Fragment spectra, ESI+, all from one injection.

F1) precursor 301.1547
# major [above 50% of base peak]
198.0914 [C13H12NO+],170.0966 [C12H12N+]
# moderate [15-50%]
215.1176 [C13H15N2O+ loss of C4H6O2],153.0701 [C12H9+]
# minor [below 15%]
241.1470,240.1390 [C16H18NO+ loss of CH3NO2],226.1234 [C15H16NO+ loss of C2H5NO2],200.0938,199.0996 [C13H13NO+•],197.0799,184.0760 [C12H10NO+],183.0912 [C12H11N2+],169.0889 [C12H11N+•],168.0816 [C12H10N+],167.0733,156.0811 [C11H10N+],152.0623 [C12H8+•],143.0854 [C11H11+],128.0622,125.0955,107.0861,97.1017,88.0763,85.0292,81.0706,79.0549,67.0549,55.0550
-> Level 3: C17H20N2O3 | [M+H]+ | Bifenazate or isomer | COc1ccc(-c2ccccc2)cc1NNC(=O)OC(C)C. Belongs to Benzenoids > Benzene and substituted derivatives. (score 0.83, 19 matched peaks). Collision energy 27.5.

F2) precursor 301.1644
# major [above 50% of base peak]
133.0649 [C9H9O+],107.0495 [C7H7O+]
# moderate [15-50%]
151.1118 [C10H15O+],105.0703 [C8H9+],55.0551 [C4H7+]
# minor [below 15%]
301.1687 [C15H25O6+ (precursor)],283.1696,265.1590,209.0963,177.1276 [C12H17O+],133.1012 [C10H13+],125.0962 [C8H13O+],109.1016 [C8H13+],107.0859 [C8H11+],97.1017 [C7H13+],95.0860 [C7H11+],95.0497 [C6H7O+],93.0704 [C7H9+],91.0548 [C7H7+],85.0291 [C4H5O2+],83.0862 [C6H11+],83.0497,81.0706 [C6H9+],79.0549 [C6H7+],69.0706 [C5H9+],67.0551 [C5H7+],57.0344 [C3H5O+],55.0187 [C3H3O+]
-> The ion is C15H25O6+. (p = 0.99). Collision energy 27.5.

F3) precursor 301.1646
# major [above 50% of base peak]
133.0649 [C9H9O+],107.0495 [C7H7O+],81.0705 [C6H9+],67.0551 [C5H7+]
# moderate [15-50%]
241.0853,181.0644,165.0702 [C13H9+],163.1113 [C11H15O+],159.1174 [C12H15+],153.0699 [C12H9+],151.1117 [C10H15O+],145.1013 [C11H13+],135.1169 [C10H15+],133.1014 [C10H13+],121.0652 [C8H9O+],119.0861 [C9H11+],109.0652 [C7H9O+],107.0859 [C8H11+],105.0702 [C8H9+],95.0860 [C7H11+],95.0495 [C6H7O+],93.0705 [C7H9+],91.0548 [C7H7+],79.0550 [C6H7+],71.0499 [C4H7O+],69.0708 [C5H9+],69.0343 [C4H5O+],55.0550 [C4H7+]
-> The ion is C15H25O6+. (p = 0.99). Collision energy 27.5.

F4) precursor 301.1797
# major [above 50% of base peak]
133.0650 [C9H9O+],107.0496 [C7H7O+]
# moderate [15-50%]
283.1693 [C19H23O2+ loss of H2O],151.1118 [C10H15O+],105.0704 [C8H9+]
# minor [below 15%]
301.1791 [C19H25O3+ (precursor)],265.1585 [C19H21O+ loss of 2 H2O],209.0967,177.1275 [C12H17O+],157.0651,133.1013 [C10H13+],131.0858,109.1015,109.0652,107.0859,95.0497,93.0704 [C7H9+],91.0547 [C7H7+],81.0706 [C6H9+],79.0549 [C6H7+],71.0497,69.0706,67.0551 [C5H7+]
-> The ion is C19H25O3+. (p = 1.00). Collision energy 27.5.

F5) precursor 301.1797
# major [above 50% of base peak]
133.0649 [C9H9O+],107.0496 [C7H7O+]
# moderate [15-50%]
151.1118 [C10H15O+],133.1015 [C10H13+],107.0859 [C8H11+],105.0704 [C8H9+],93.0705 [C7H9+],91.0548 [C7H7+],81.0706 [C6H9+],79.0549 [C6H7+],71.0499 [C4H7O+],67.0551 [C5H7+]
# minor [below 15%]
283.1698 [C19H23O2+ loss of H2O],181.0655,181.0498,163.1123 [C11H15O+],159.1166 [C12H15+],145.1016 [C11H13+],131.0858 [C10H11+],121.1013 [C9H13+],119.0858 [C9H11+],109.1016 [C8H13+],95.0861 [C7H11+],95.0496 [C6H7O+],69.0707 [C5H9+],69.0342 [C4H5O+],57.0344 [C3H5O+],55.0551 [C4H7+]
-> The ion is C19H25O3+. (p = 1.00). Collision energy 27.5.

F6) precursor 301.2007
# major [above 50% of base peak]
133.0649 [C9H9O+],107.0495 [C7H7O+]
# moderate [15-50%]
151.1117 [C10H15O+],133.1012 [C10H13+],105.0702 [C8H9+],93.0704 [C7H9+],91.0548 [C7H7+],81.0705 [C6H9+],79.0549 [C6H7+],71.0499 [C4H7O+],67.0550 [C5H7+]
# minor [below 15%]
283.1690,257.1748 [C14H25O4+ loss of C2H4O],187.1330 [C10H19O3+],181.0496,177.1275,165.0551 [C9H9O3+],159.1165 [C12H15+],149.1325 [C11H17+],131.0854 [C10H11+],123.1171 [C9H15+],109.1016 [C8H13+],107.0859 [C8H11+],95.0860 [C7H11+],95.0496 [C6H7O+],69.0709 [C5H9+],57.0343 [C3H5O+],55.0552 [C4H7+]
-> The ion is C16H29O5+. (p = 0.97). Collision energy 27.5.

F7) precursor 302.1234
# major [above 50% of base peak]
182.0814 [C9H12NO3+],162.0551 [C9H8NO2+],140.0707 [C7H10NO2+],97.0289 [C5H5O2+],85.0290 [C4H5O2+]
# moderate [15-50%]
258.1703,206.0812 [C11H12NO3+ loss of C2H8O4],178.0860 [C10H12NO2+],164.0706 [C9H10NO2+],152.0706 [C8H10NO2+],136.0758 [C8H10NO+],127.0393 [C6H7O3+],122.0605 [C7H8NO+],109.0288 [C6H5O2+],108.0812 [C7H10N+],95.0497 [C6H7O+],81.0342 [C5H5O+],69.0342 [C4H5O+],67.0551 [C5H7+]
# minor [below 15%]
248.0911,154.0864 [C8H12NO2+],151.0388 [C8H7O3+],145.0498 [C6H9O4+],123.0442 [C7H7O2+],91.0552 [C7H7+],81.0705 [C6H9+],79.0550 [C6H7+],57.0343 [C3H5O+]
-> C13H20NO7+; most likely C13H19NO7 as [M+H]+. No structure assigned. (p = 0.94). Collision energy 27.5.
Candidates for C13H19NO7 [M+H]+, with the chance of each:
- CCC1=C(C)C(=O)N(C2OC(CO)C(O)C(O)C2O)C1=O 0.35
- something else 0.65

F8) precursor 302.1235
# major [above 50% of base peak]
140.0708 [C7H10NO2+],122.0603 [C7H8NO+],97.0653 [C6H9O+]
# moderate [15-50%]
256.0635,168.0655 [C8H10NO3+],140.0818,124.0760 [C7H10NO+],112.0760 [C6H10NO+],111.0809 [C7H11O+],69.0707 [C5H9+],69.0343 [C4H5O+],67.0551 [C5H7+],55.0187 [C3H3O+]
# minor [below 15%]
302.1218 [C13H20NO7+ (precursor)],199.0170,182.0808 [C9H12NO3+],158.0817 [C7H12NO3+],152.0706 [C8H10NO2+],134.0600 [C8H8NO+],127.0392 [C6H7O3+],123.0807 [C8H11O+],97.0291 [C5H5O2+],95.0496 [C6H7O+],94.0658 [C6H8N+],94.0294 [C5H4NO+],85.0289 [C4H5O2+],79.0548 [C6H7+],70.0659 [C4H8N+]
-> The ion is C13H20NO7+. (p = 0.93). Collision energy 27.5.

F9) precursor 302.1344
# major [above 50% of base peak]
302.1347 [C12H20N3O6+ (precursor)],140.0819 [C6H10N3O+]
# moderate [15-50%]
122.0715 [C6H8N3+],81.0454 [C4H5N2+]
# minor [below 15%]
144.1023,97.0292,85.0291 [C4H5O2+],69.0343 [C4H5O+],61.0293
-> C12H20N3O6+; most likely C12H19N3O6 as [M+H]+. No structure assigned. Class: Organooxygen compounds. (p = 0.97). Collision energy 27.5.
Candidates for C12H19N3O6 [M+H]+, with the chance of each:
- Cc1ncc(COC2OC(CO)C(O)C(O)C2O)c(N)n1 (in silico) 0.16
- something else 0.84

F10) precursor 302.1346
# major [above 50% of base peak]
302.1346 [C12H20N3O6+ (precursor)],140.0818 [C6H10N3O+]
# moderate [15-50%]
122.0715 [C6H8N3+],81.0454 [C4H5N2+]
# minor [below 15%]
97.0288,85.0290 [C4H5O2+],69.0343 [C4H5O+]
-> C12H20N3O6+; most likely C12H19N3O6 as [M+H]+. No structure assigned. Class: Organooxygen compounds. (p = 0.98). Collision energy 27.5.
Candidates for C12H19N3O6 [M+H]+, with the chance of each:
- Cc1ncc(COC2OC(CO)C(O)C(O)C2O)c(N)n1 (in silico) 0.16
- something else 0.84

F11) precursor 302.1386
# major [above 50% of base peak]
200.1071 [C13H14NO+],185.0837 [C12H11NO+•]
# moderate [15-50%]
167.0341 [C8H7O4+]
# minor [below 15%]
226.0865 [C14H12NO2+ loss of C3H8O2],219.0651,211.0638,201.1108,184.0760,107.0858 [C8H11+],105.0702,97.0288,95.0865,93.0708,91.0549,85.0291,83.0499,81.0705 [C6H9+],79.0547,69.0708 [C5H9+],67.0551 [C5H7+],59.0500,57.0343,56.9657,55.0551
-> The ion is C17H20NO4+. (p = 0.98). Collision energy 27.5.

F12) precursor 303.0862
# major [above 50% of base peak]
219.0652 [C12H11O4+ loss of C4H4O2]
# moderate [15-50%]
303.0861 [C16H15O6+ (precursor)],97.0289 [C5H5O2+]
# minor [below 15%]
204.0421,191.0703 [C11H11O3+],176.0466,173.0597 [C11H9O2+],161.1326,151.0752 [C9H11O2+],151.0392 [C8H7O3+],147.1170,147.0441 [C9H7O2+],145.1011,133.1013,123.0443 [C7H7O2+],121.1016,119.0859 [C9H11+],115.0544 [C9H7+],109.1015,107.0859 [C8H11+],105.0704 [C8H9+],95.0861,93.0704 [C7H9+],91.0548 [C7H7+],81.0706 [C6H9+],79.0549 [C6H7+],67.0551 [C5H7+],55.0551 [C4H7+]
-> The ion is C16H15O6+. (p = 0.97). Collision energy 27.5.

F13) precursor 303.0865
# major [above 50% of base peak]
219.0653 [C12H11O4+ loss of C4H4O2]
# moderate [15-50%]
303.0855 [C16H15O6+ (precursor)],119.0859 [C9H11+],105.0703 [C8H9+],97.0289 [C5H5O2+],93.0704 [C7H9+],81.0705 [C6H9+]
# minor [below 15%]
191.1066,191.0706 [C11H11O3+],173.0600 [C11H9O2+],161.1326,159.1167,151.0754 [C9H11O2+],151.0391 [C8H7O3+],147.1168,147.0442 [C9H7O2+],145.1010,133.1014,123.0444 [C7H7O2+],121.1015,109.1016,107.0860 [C8H11+],95.0860,91.0548 [C7H7+],79.0550 [C6H7+],69.0708 [C5H9+],67.0551 [C5H7+],55.0552 [C4H7+]
-> The ion is C16H15O6+. (p = 0.97). Collision energy 27.5.

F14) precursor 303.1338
# major [above 50% of base peak]
162.0550 [C9H8NO2+]
# moderate [15-50%]
142.0863 [C7H12NO2+]
# minor [below 15%]
303.1343 [C16H19N2O4+ (precursor)],286.1057,285.1232,279.1336,261.1232 [C14H17N2O3+ loss of C2H2O],258.1125,141.0786,140.0706 [C7H10NO2+],134.0602 [C8H8NO+],124.0759 [C7H10NO+],122.0603,120.0446 [C7H6NO+],110.0604 [C6H8NO+]
-> Best formula C16H18N2O4 as [M+H]+; not identified further. Collision energy 27.5.

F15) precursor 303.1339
# major [above 50% of base peak]
162.0550 [C9H8NO2+]
# minor [below 15%]
303.1339 [C16H19N2O4+ (precursor)],286.1075,279.1336,261.1234 [C14H17N2O3+ loss of C2H2O],258.1123,163.0589,142.0863 [C7H12NO2+],141.0786,140.0706 [C7H10NO2+],134.0603 [C8H8NO+],124.0759 [C7H10NO+],122.0602,120.0446 [C7H6NO+],110.0604 [C6H8NO+],106.0658,94.0657
-> Best formula C16H18N2O4 as [M+H]+; not identified further. Collision energy 27.5.

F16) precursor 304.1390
# major [above 50% of base peak]
124.0759 [C7H10NO+]
# minor [below 15%]
142.0863 [C7H12NO2+],96.0813 [C6H10N+],85.0290 [C4H5O2+],81.0706 [C6H9+],81.0580,79.0549 [C6H7+],69.0343
-> The ion is C13H22NO7+. (p = 1.00). Collision energy 27.5.

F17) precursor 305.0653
# major [above 50% of base peak]
155.0338 [C7H7O4+],123.0442 [C7H7O2+]
# moderate [15-50%]
163.0389 [C9H7O3+],139.0390 [C7H7O3+]
# minor [below 15%]
305.0647 [C15H13O7+ (precursor)],287.0546,269.0444,259.0601 [C14H11O5+ loss of CH2O2],241.0483,223.0871,213.0541 [C13H9O3+ loss of C2H4O4],188.1181,179.0342,167.0337 [C8H7O4+],154.0499,151.0388 [C8H7O3+],149.0233 [C8H5O3+],147.0441 [C9H7O2+],137.0596 [C8H9O2+],137.0237 [C7H5O3+],135.0441 [C8H7O2+],127.0390 [C6H7O3+],125.0234 [C6H5O3+],111.0445 [C6H7O2+],109.0288,95.0496,68.9979 [C3HO2+],67.0187 [C4H3O+]
-> C15H13O7+; most likely C15H12O7 as [M+H]+. No structure assigned. (p = 0.89). Collision energy 27.5.

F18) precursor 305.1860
# major [above 50% of base peak]
176.1435 [C12H18N+]
# moderate [15-50%]
305.1856 [C17H25N2O3+ (precursor)],130.0500 [C5H8NO3+],85.0291 [C4H5O2+]
# minor [below 15%]
288.1596 [C17H22NO3+ loss of NH3],146.0960,132.0811,118.0655 [C8H8N+],102.0554 [C4H8NO2+],95.0862,84.0451 [C4H6NO+],81.0705,67.0551
-> C17H25N2O3+; most likely C17H24N2O3 as [M+H]+. No structure assigned. Class: Carboxylic acids and derivatives. (p = 0.85). Collision energy 27.5.
Candidates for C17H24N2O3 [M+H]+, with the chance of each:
- NC(CCC(=O)Nc1ccc(C2CCCCC2)cc1)C(=O)O (in silico) 0.13
- something else 0.87

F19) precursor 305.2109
# major [above 50% of base peak]
95.0496 [C6H7O+],67.0550 [C5H7+]
# moderate [15-50%]
273.1847 [C18H25O2+ loss of CH4O],135.0806 [C9H11O+],109.0651 [C7H9O+],105.0702 [C8H9+],93.0704 [C7H9+],91.0548 [C7H7+],81.0705 [C6H9+],79.0549 [C6H7+],55.0551 [C4H7+]
# minor [below 15%]
305.2109 [C19H29O3+ (precursor)],149.0959 [C10H13O+],147.0806 [C10H11O+],145.1013 [C11H13+],143.0854 [C11H11+],133.0650 [C9H9O+],131.0856 [C10H11+],121.1017 [C9H13+],121.0647 [C8H9O+],119.0856 [C9H11+],117.0702 [C9H9+],107.0858 [C8H11+],107.0494 [C7H7O+],95.0861 [C7H11+],83.0497 [C5H7O+],69.0706 [C5H9+],55.0187 [C3H3O+]
-> The ion is C19H29O3+. (p = 1.00). Collision energy 27.5.

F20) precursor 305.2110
# major [above 50% of base peak]
273.1850 [C18H25O2+ loss of CH4O],135.0806 [C9H11O+],95.0497 [C6H7O+],93.0704 [C7H9+],91.0548 [C7H7+],81.0706 [C6H9+],79.0549 [C6H7+],67.0551 [C5H7+]
# moderate [15-50%]
305.2110 [C19H29O3+ (precursor)],161.0962 [C11H13O+],157.1013 [C12H13+],149.0962 [C10H13O+],147.0803 [C10H11O+],145.1012 [C11H13+],143.0857 [C11H11+],133.1014 [C10H13+],131.0856 [C10H11+],121.1014 [C9H13+],119.0858 [C9H11+],117.0702 [C9H9+],109.0652 [C7H9O+],107.0860 [C8H11+],107.0495 [C7H7O+],105.0703 [C8H9+],95.0861 [C7H11+],69.0707 [C5H9+],57.0344 [C3H5O+],55.0551 [C4H7+]
-> The ion is C19H29O3+. (p = 0.99). Collision energy 27.5.
Candidates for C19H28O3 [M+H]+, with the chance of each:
- CCC#CCC1C(=O)C=CC1CCCCCCCC(=O)OC 0.10
- methyl 12-hexa-1,3-dienoxydodeca-6,9,11-trienoate, CCC=CC=COC=CC=CCC=CCCCCC(=O)OC 0.04
- something else 0.86

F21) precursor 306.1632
# major [above 50% of base peak]
201.1056 [C9H17N2OS+],106.0655 [C7H8N+],57.0707 [C4H9+ from *C(C)(C)C]
# moderate [15-50%]
116.0532 [C5H10NS+],86.0606 [C4H8NO+]
# minor [below 15%]
306.1635 [C16H24N3OS+ (precursor)],250.1008 [C12H16N3OS+ from *N=C1SCN(c2ccccc2)C(=O)N1C(C)C],208.0535 [C9H10N3OS+ loss of C7H14],145.0431 [C5H9N2OS+],102.0376 [C4H8NS+],59.9911 [CH2NS+]
-> Neutral formula C16H23N3OS ([M+H]+); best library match buprofezin, SMILES CC(C)N1C(=O)N(c2ccccc2)CSC1=NC(C)(C)C. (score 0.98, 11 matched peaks). Collision energy 27.5.

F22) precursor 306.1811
# major [above 50% of base peak]
106.0655 [C7H8N+]
# moderate [15-50%]
134.0601 [C8H8NO+],58.0660 [C3H8N+]
# minor [below 15%]
306.1808 [C16H24N3O3+ (precursor)],234.1236 [C12H16N3O2+ loss of C4H8O],192.0764,191.1178 [C11H15N2O+],116.0708 [C5H10NO2+],115.0869,79.0549,73.0656,73.0403,72.0815,55.0551
-> Tentative composition C16H24N3O3+. (p = 0.65). Collision energy 27.5.

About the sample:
Source given for the study: Artocarpus heterophyllus
MS platform: Q Exactive
Study: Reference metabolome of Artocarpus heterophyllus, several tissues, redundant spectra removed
